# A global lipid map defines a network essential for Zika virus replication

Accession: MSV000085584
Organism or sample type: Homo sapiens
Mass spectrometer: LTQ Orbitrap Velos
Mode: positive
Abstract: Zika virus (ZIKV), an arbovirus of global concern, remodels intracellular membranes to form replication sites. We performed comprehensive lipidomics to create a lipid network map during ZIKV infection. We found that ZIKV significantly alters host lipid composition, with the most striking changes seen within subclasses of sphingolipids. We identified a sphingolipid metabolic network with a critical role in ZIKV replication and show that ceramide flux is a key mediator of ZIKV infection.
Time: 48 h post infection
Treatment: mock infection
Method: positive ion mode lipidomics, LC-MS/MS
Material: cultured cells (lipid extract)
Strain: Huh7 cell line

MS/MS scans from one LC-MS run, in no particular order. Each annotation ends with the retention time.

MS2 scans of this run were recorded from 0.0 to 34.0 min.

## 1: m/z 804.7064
[95.0853, 20] C7H11+
[97.1009, 10] C7H13+
[109.1010, 18] C8H13+
[111.1166, 5] C8H15+
[121.1011, 23] C9H13+
[123.1167, 11] C9H15+
[135.1168, 22] C10H15+
[137.1325, 8] C10H17+
[149.1324, 9] C11H17+
[209.1896, 9] C14H25O+
[219.2106, 9] C16H27+
[237.2212, 17] C16H29O+
[251.2371, 7] C17H31O+
[283.2267, 6] C17H31O3+
[311.2580, 14] C19H35O3+
[493.4253, 8] C31H57O4+
[505.4251, 17] C32H57O4+
[507.4403, 32] C32H59O4+
[519.4407, 39] C33H59O4+
[521.4565, 9] C33H61O4+
[533.4558, 100] C34H61O4+
[535.4716, 9] C34H63O4+
[545.4562, 10] C35H61O4+
[547.4721, 42] C35H63O4+
[559.4720, 11] C36H63O4+
[561.4874, 48] C36H65O4+
[573.4866, 7] C37H65O4+
[587.5026, 8] C38H67O4+
Interpretation: triacylglycerol; TG 47:3; C50H90O6; [M+NH4]+. Sum composition; the individual chains are not resolved. Elutes at 26.3 min.

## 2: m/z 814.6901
[93.0697, 26] C7H9+
[95.0853, 58] C7H11+
[97.1010, 22] C7H13+
[107.0854, 26] C8H11+
[109.1011, 43] C8H13+
[119.0854, 18] C9H11+
[121.1012, 63] C9H13+
[123.1168, 27] C9H15+
[133.1012, 19] C10H13+
[135.1169, 54] C10H15+
[149.1324, 27] C11H17+
[163.1483, 20] C12H19+
[177.1639, 17] C13H21+
[184.0734, 94]
[209.1899, 25] C14H25O+
[219.2106, 21] C16H27+
[237.2214, 40] C16H29O+
[283.2269, 36] C17H31O3+
[311.2583, 53] C19H35O3+
[491.4100, 20] C31H55O4+
[493.4254, 69] C31H57O4+
[517.4254, 50] C33H57O4+
[519.4409, 70] C33H59O4+
[543.4404, 100] C35H59O4+
[545.4561, 95] C35H61O4+
[547.4721, 97] C35H63O4+
[571.4720, 62] C37H63O4+
[573.4870, 35] C37H65O4+
Interpretation: Lipid: TG 48:5 (C51H88O6, [M+NH4]+). Only the total of carbons and double bonds is known. Elutes at 25.8 min.

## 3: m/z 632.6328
[252.2687, 12] C17H34N+
[264.2683, 100] C18H34N+
[282.2791, 20] C18H36NO+
[368.3887, 2]
Interpretation: ceramide; Cer 18:1;O2/24:0; C42H83NO3; [M+H-H2O]+. Elutes at 25.3 min.

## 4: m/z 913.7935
[299.8510, 3]
[340.3620, 3]
[537.4907, 4]
[549.5428, 4]
[565.4421, 7]
[575.5569, 5] C42H71+
[577.5739, 8]
[578.5751, 4]
[579.6736, 3]
[580.5566, 4]
[589.6322, 7]
[590.6196, 12]
[591.5910, 17]
[592.6451, 7]
[595.5312, 3]
[602.5066, 5]
[603.4742, 7] C36H63N2O5+
[613.6180, 9]
[614.5709, 5] C37H76NO5+
[626.6995, 3]
[628.5306, 3]
[640.6273, 5]
[642.6604, 4]
[853.7945, 8]
[878.0649, 4]
[895.8099, 21]
[896.7732, 100] C57H102NO6+
[897.4941, 4]
Interpretation: Ion formula C57H105N2O6+; adduct and structure open. This ion alone may not settle the call. Estimated probability 0.98. Elutes at 27.2 min.

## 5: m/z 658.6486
[252.2687, 12] C17H34N+
[264.2683, 100] C18H34N+
[282.2791, 21] C18H36NO+
[292.2999, 8] C20H38N+
[640.6387, 2]
[658.6503, 2] C44H84NO2+ precursor
Interpretation: Cer 18:1;O2/26:1, C44H85NO3, [M+H-H2O]+; ceramide by its class-specific fragments. Double-bond positions are not determined. Elutes at 25.2 min.

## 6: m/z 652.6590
[266.2842, 17] C18H36N+
[284.2948, 36] C18H38NO+
[302.3051, 9] C18H40NO2+
[368.3885, 17] C24H50NO+
[616.6395, 7] C42H82NO+
[634.6487, 100] C42H84NO2+
Interpretation: Cer 42:0;O2, C42H85NO3, [M+H]+ (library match). Only the total of carbons and double bonds is known. Elutes at 25.4 min.

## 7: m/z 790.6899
[93.0696, 2]
[95.0852, 8] C7H11+
[97.1009, 6] C7H13+
[107.0853, 2]
[109.1010, 8] C8H13+
[111.1166, 4]
[121.1011, 11] C9H13+
[123.1167, 5] C9H15+
[135.1168, 11] C10H15+
[137.1325, 3]
[149.1324, 5] C11H17+
[191.1793, 5] C14H23+
[209.1898, 10] C14H25O+
[219.2106, 5] C16H27+
[237.2212, 15] C16H29O+
[283.2273, 2]
[311.2580, 4]
[491.4093, 10] C31H55O4+
[493.4262, 2]
[519.4405, 100] C33H59O4+
[547.4717, 65] C35H63O4+
Interpretation: Lipid: TG 46:3 (C49H88O6, [M+NH4]+). Sum composition; the individual chains are not resolved. Elutes at 25.9 min.

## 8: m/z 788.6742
[93.0695, 10] C7H9+
[95.0852, 27] C7H11+
[97.1009, 10] C7H13+
[107.0854, 8] C8H11+
[109.1010, 23] C8H13+
[121.1011, 28] C9H13+
[123.1167, 17] C9H15+
[135.1168, 24] C10H15+
[137.1325, 10] C10H17+
[149.1326, 13] C11H17+
[184.0733, 100]
[191.1794, 8] C14H23+
[209.1900, 9] C14H25O+
[211.2056, 10] C14H27O+
[219.2107, 13] C16H27+
[233.1899, 13] C16H25O+
[237.2214, 15] C16H29O+
[283.2266, 12] C17H31O3+
[285.2420, 9] C17H33O3+
[311.2582, 17] C19H35O3+
[491.4087, 8] C31H55O4+
[493.4250, 8] C31H57O4+
[517.4252, 45] C33H57O4+
[519.4406, 62] C33H59O4+
[521.4561, 72] C33H61O4+
[543.4407, 20] C35H59O4+
[545.4555, 27] C35H61O4+
[547.4714, 19] C35H63O4+
Interpretation: Level 3: TG 46:4 | C49H86O6 | [M+NH4]+. Only the total of carbons and double bonds is known. Elutes at 25.8 min.

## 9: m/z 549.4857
[93.0697, 4] C7H9+
[95.0853, 34] C7H11+
[97.1009, 17] C7H13+
[107.0854, 5] C8H11+
[109.1010, 25] C8H13+
[111.0803, 2] C7H11O+
[111.1167, 10] C8H15+
[121.1012, 18] C9H13+
[123.1168, 16] C9H15+
[125.0960, 2] C8H13O+
[125.1325, 2] C9H17+
[135.1168, 19] C10H15+
[137.1325, 11] C10H17+
[139.1119, 2] C9H15O+
[149.1326, 10] C11H17+
[151.1482, 4] C11H19+
[153.1273, 2] C10H17O+
[163.1477, 3] C12H19+
[165.1637, 1] C12H21+
[211.2057, 6] C14H27O+
[219.2107, 7] C16H27+
[237.2213, 13] C16H29O+
[238.2243, 2]
[239.2370, 8] C16H31O+
[247.2424, 3] C18H31+
[265.2523, 6] C18H33O+
[313.2743, 2] C19H37O3+
[549.4869, 100] C35H65O4+ precursor
Interpretation: Ion formula C35H65O4+; adduct and structure open. Estimated probability 0.99. Elutes at 27.0 min.

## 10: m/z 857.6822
[184.0733, 2] C9H12O4+•
[281.1721, 19] C14H26NaO4+
[553.4462, 1] C33H61O6+
[573.4117, 2] C33H58NaO6+
[575.4277, 10]
[577.5182, 3]
[579.4620, 1] C35H63O6+
[599.5007, 4]
[601.4437, 11] C35H62NaO6+
[603.4564, 1]
[745.5579, 1] C43H78NaO8+
[857.6821, 100] C51H94NaO8+ precursor
Interpretation: Ion C51H94NaO8+, likely [M+Na]+ of C51H94O8; structure open. Class: Glycerolipids. Estimated probability 0.97. Elutes at 25.6 min.

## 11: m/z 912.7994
[93.0695, 19] C7H9+
[95.0852, 60] C7H11+
[97.1009, 28] C7H13+
[107.0853, 20] C8H11+
[109.1011, 43] C8H13+
[111.1166, 14] C8H15+
[121.1012, 47] C9H13+
[122.1046, 14]
[123.1169, 22] C9H15+
[135.1169, 35] C10H15+
[149.1324, 22] C11H17+
[151.1483, 14] C11H19+
[163.1481, 15] C12H19+
[265.2528, 23] C18H33O+
[339.2891, 15] C21H39O3+
[575.5036, 43] C37H67O4+
[576.5065, 75]
[589.5184, 14] C38H69O4+
[590.5217, 20]
[601.5201, 18] C39H69O4+
[602.5222, 44]
[613.5184, 56] C40H69O4+
[614.5220, 100]
[615.5356, 24] C40H71O4+
[616.5381, 51]
[628.5367, 24]
[641.5490, 26] C42H73O4+
[642.5540, 67]
Interpretation: Level 3: TG 55:5 | C58H102O6 | [M+NH4]+. Elutes at 27.4 min.

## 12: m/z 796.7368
[95.0852, 9] C7H11+
[97.1008, 3]
[109.1010, 6] C8H13+
[123.1167, 5] C9H15+
[137.1325, 3]
[211.2055, 7] C14H27O+
[239.2369, 10] C16H31O+
[313.2737, 2]
[495.4407, 3]
[523.4719, 100] C33H63O4+
[551.5032, 52] C35H67O4+
Interpretation: Lipid: TG 46:0 (C49H94O6, [M+NH4]+). Elutes at 27.5 min.

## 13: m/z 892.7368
[91.0539, 14] C7H7+
[93.0695, 13] C7H9+
[95.0852, 27] C7H11+
[97.1009, 10] C7H13+
[105.0696, 9] C8H9+
[107.0853, 12] C8H11+
[109.1010, 19] C8H13+
[111.0803, 11] C7H11O+
[117.0698, 9] C9H9+
[119.0854, 13] C9H11+
[121.1011, 39] C9H13+
[123.1167, 12] C9H15+
[131.0855, 13] C10H11+
[133.1010, 13] C10H13+
[135.1167, 27] C10H15+
[137.1324, 9] C10H17+
[145.1013, 10] C11H13+
[149.1324, 13] C11H17+
[159.1167, 7] C12H15+
[163.1479, 7] C12H19+
[201.1637, 7] C15H21+
[219.2105, 18] C16H27+
[237.2211, 21] C16H29O+
[293.2260, 8] C22H29+
[311.2580, 26] C19H35O3+
[547.4719, 100] C35H63O4+
[595.4710, 8] C39H63O4+
[621.4873, 39] C41H65O4+
Interpretation: [M+NH4]+ of TG 54:8, C57H94O6 (rule-based lipid annotation). Sum composition; the individual chains are not resolved. Elutes at 26.3 min.

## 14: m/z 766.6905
[95.0853, 21] C7H11+
[97.1010, 9] C7H13+
[109.1011, 17] C8H13+
[111.1167, 6] C8H15+
[121.1012, 7] C9H13+
[123.1168, 11] C9H15+
[135.1169, 7] C10H15+
[137.1326, 7] C10H17+
[149.1326, 3]
[183.1745, 8] C12H23O+
[211.2057, 18] C14H27O+
[219.2109, 4]
[237.2214, 12] C16H29O+
[239.2371, 4] C16H31O+
[265.2525, 3]
[285.2423, 3]
[467.4092, 18] C29H55O4+
[468.4129, 4]
[493.4255, 33] C31H57O4+
[494.4284, 9]
[495.4409, 63] C31H59O4+
[496.4439, 17]
[521.4565, 100] C33H61O4+
[522.4598, 29]
[523.4719, 9] C33H63O4+
[524.4747, 3]
[549.4874, 36] C35H65O4+
[550.4915, 11]
Interpretation: triacylglycerol; TG 44:1; C47H88O6; [M+NH4]+. Elutes at 26.4 min.

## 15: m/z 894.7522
[285.1802, 3]
[311.2313, 5]
[313.2325, 4]
[339.2358, 4]
[519.5526, 2]
[521.4717, 25] C37H61O+
[545.5091, 3]
[547.4822, 100]
[549.5863, 3]
[571.4850, 5]
[573.4836, 28]
[575.5236, 13] C34H71O6+
[595.4827, 7]
[597.4996, 7]
[599.5150, 5]
[621.5300, 3]
[623.5070, 33]
[625.5425, 5]
[649.5591, 7]
[651.5677, 6] C44H75O3+
[859.7410, 6]
[877.7526, 81] C57H99NO5+•
Interpretation: Ion formula C57H100NO6+; adduct and structure open. Estimated probability 0.92. Elutes at 26.6 min.

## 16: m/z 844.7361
[93.0697, 4] C7H9+
[95.0853, 17] C7H11+
[97.1010, 7] C7H13+
[107.0854, 4] C8H11+
[109.1011, 11] C8H13+
[111.1167, 4] C8H15+
[121.1012, 15] C9H13+
[123.1169, 8] C9H15+
[135.1169, 14] C10H15+
[137.1326, 7] C10H17+
[147.1169, 3]
[149.1326, 7] C11H17+
[161.1326, 3]
[163.1484, 4] C12H19+
[209.1902, 3]
[219.2108, 7] C16H27+
[237.2215, 19] C16H29O+
[245.2266, 5] C18H29+
[263.2370, 8] C18H31O+
[265.2524, 4]
[311.2581, 9] C19H35O3+
[337.2745, 3]
[519.4426, 4]
[545.4562, 22] C35H61O4+
[547.4725, 79] C35H63O4+
[573.4875, 100] C37H65O4+
[575.5046, 6] C37H67O4+
[601.5189, 18] C39H69O4+
Interpretation: Lipid: TG 50:4 (C53H94O6, [M+NH4]+). Elutes at 26.6 min.

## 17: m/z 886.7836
[95.0852, 38] C7H11+
[97.1009, 17] C7H13+
[109.1011, 30] C8H13+
[111.1166, 11] C8H15+
[121.1011, 27] C9H13+
[123.1167, 16] C9H15+
[135.1168, 29] C10H15+
[137.1325, 11] C10H17+
[149.1324, 14] C11H17+
[163.1481, 9] C12H19+
[237.2213, 12] C16H29O+
[251.2368, 13] C17H31O+
[263.2365, 9] C18H31O+
[265.2524, 19] C18H33O+
[266.2560, 8]
[339.2885, 9] C21H39O3+
[562.4914, 12]
[574.4921, 11]
[575.5032, 23] C37H67O4+
[576.5061, 47]
[587.5028, 50] C38H67O4+
[588.5067, 100]
[589.5188, 35] C38H69O4+
[590.5220, 80]
[601.5188, 27] C39H69O4+
[602.5219, 59]
[615.5339, 25] C40H71O4+
[616.5377, 56]
Interpretation: [M+NH4]+ of TG 53:4, C56H100O6 (rule-based lipid annotation). Elutes at 27.3 min.

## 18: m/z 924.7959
[93.0697, 25] C7H9+
[95.0853, 63] C7H11+
[97.1010, 23] C7H13+
[105.0697, 18] C8H9+
[107.0854, 21] C8H11+
[109.1011, 39] C8H13+
[119.0855, 19] C9H11+
[121.1012, 53] C9H13+
[123.1168, 26] C9H15+
[133.1012, 20] C10H13+
[135.1169, 44] C10H15+
[137.1326, 17] C10H17+
[149.1325, 25] C11H17+
[163.1483, 17] C12H19+
[237.2213, 27] C16H29O+
[265.2529, 30] C18H33O+
[311.2579, 16] C19H35O3+
[315.2683, 18] C22H35O+
[339.2894, 20] C21H39O3+
[573.4877, 17] C37H65O4+
[575.5034, 100] C37H67O4+
[577.5157, 16]
[578.5217, 39]
[579.5255, 28]
[601.5186, 44] C39H69O4+
[625.5179, 94] C41H69O4+
[627.5344, 56] C41H71O4+
[653.5507, 78] C43H73O4+
Interpretation: triacylglycerol; TG 56:6; C59H102O6; [M+NH4]+. Sum composition; the individual chains are not resolved. Elutes at 27.3 min.

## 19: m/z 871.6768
[93.0694, 1]
[95.0853, 1] C7H11+
[109.1011, 1] C8H13+
[121.1011, 1] C9H13+
[123.1168, 1] C9H15+
[135.1166, 1] C10H15+
[184.0727, 1]
[211.2058, 1] C14H27O+
[237.2214, 1] C16H29O+
[351.2296, 8] C22H32NaO2+
[519.4394, 1]
[521.4561, 15] C33H61O4+
[543.4379, 12] C33H60NaO4+
[545.4545, 1]
[567.4388, 1]
[589.4213, 1] C37H58NaO4+
[593.4567, 2] C39H61O4+
[595.4721, 4] C39H63O4+
[615.4375, 3] C39H60NaO4+
[617.4536, 9]
[619.4727, 1] C41H63O4+
[621.4868, 4]
[623.5027, 2]
[643.4700, 10] C41H64NaO4+
[645.4860, 3]
[649.5184, 1]
[671.5006, 1] C43H68NaO4+
[871.6769, 100] C55H92NaO6+ precursor
Interpretation: Tentative composition C55H92NaO6+. Elutes at 26.2 min.

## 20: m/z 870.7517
[311.1998, 2]
[523.4763, 3]
[524.4785, 4]
[525.4722, 3]
[545.4498, 3]
[547.4596, 12] C34H61NO4+•
[571.4756, 11]
[573.4556, 58]
[575.5034, 10] C37H67O4+
[599.4899, 38] C38H65NO4+•
[601.5214, 6]
[627.5502, 5]
[835.6880, 10]
[853.7256, 100] C55H97O6+
Interpretation: Ion formula C55H100NO6+; adduct and structure open. Estimated probability 0.98. Elutes at 26.7 min.
